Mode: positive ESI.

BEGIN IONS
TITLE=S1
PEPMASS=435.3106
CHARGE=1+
67.055 59 C5H7+
79.055 82 C6H7+
81.070 70 C6H9+
91.054 100 C7H7+
93.070 73 C7H9+
95.086 54 C7H11+
105.070 64 C8H9+
117.070 58 C9H9+
119.086 65 C9H11+
129.070 58 C10H9+
131.086 92 C10H11+
143.086 54 C11H11+
145.102 52 C11H13+
171.117 54 C13H15+
END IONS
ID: Ion formula probably C26H43O5+. (p = 0.79). Eluted at 348 s.

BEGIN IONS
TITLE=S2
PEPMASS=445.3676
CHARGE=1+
95.086 62 C7H11+
107.086 49 C8H11+
109.101 47 C8H13+
119.086 100 C9H11+
121.101 45 C9H13+
161.133 44 C12H17+
175.149 48 C13H19+
189.164 41 C14H21+
201.164 55 C15H21+
215.180 39 C16H23+
219.175 87 C15H23O+
233.190 40 C16H25O+
409.347 47 C29H45O+ (2 H2O lost)
427.358 64 C29H47O2+ (H2O lost)
END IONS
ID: Ion C29H49O3+, likely [M+H]+ of C29H48O3; structure open. (p = 0.72). Eluted at 349 s.

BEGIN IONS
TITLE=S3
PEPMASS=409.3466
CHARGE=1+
81.070 56 C6H9+
95.086 100 C7H11+
107.086 51 C8H11+
109.101 76 C8H13+
119.086 45 C9H11+
121.102 54 C9H13+
133.101 33 C10H13+
135.117 39 C10H15+
145.102 33 C11H13+
159.117 54 C12H15+
161.132 36 C12H17+
191.180 60 C14H23+
201.164 56 C15H21+
409.348 94 precursor
END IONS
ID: Ion formula C29H45O+; adduct and structure open. (p = 1.00) Possibly an in-source product of S2. Eluted at 349 s.

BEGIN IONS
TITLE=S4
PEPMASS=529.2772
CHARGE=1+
63.063 3
95.085 4 C7H11+
105.070 5 C8H9+
147.117 5 C11H15+
187.817 4
326.829 5
341.114 19
377.346 5
399.855 5
426.509 5
436.870 5
469.257 20 C26H38NaO6+ (C2H4O2 lost)
511.268 40 C28H40NaO7+ (H2O lost)
529.279 100 precursor
END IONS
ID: Ion formula C28H42NaO8+; adduct and structure open. (p = 0.92). Eluted at 351 s.

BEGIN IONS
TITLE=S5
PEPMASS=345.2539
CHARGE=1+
60.045 7 C2H6NO+
129.070 5 C10H9+
130.065 98 C9H8N+
132.081 13 C9H10N+
156.081 100 C11H10N+
157.084 8
174.092 50 C11H12NO+
191.118 27 C11H15N2O+
327.242 14
345.255 10 precursor
END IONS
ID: Ion C21H33N2O2+, likely [M+H]+ of C21H32N2O2; structure open. Likely class: Indoles and derivatives. (p = 0.98). Eluted at 352 s.
Ranked candidates for C21H32N2O2 [M+H]+: 21% CCCCCCCCCC(=O)NC(CO)Cc1c[nH]c2ccccc12 (in silico); 79% none of these
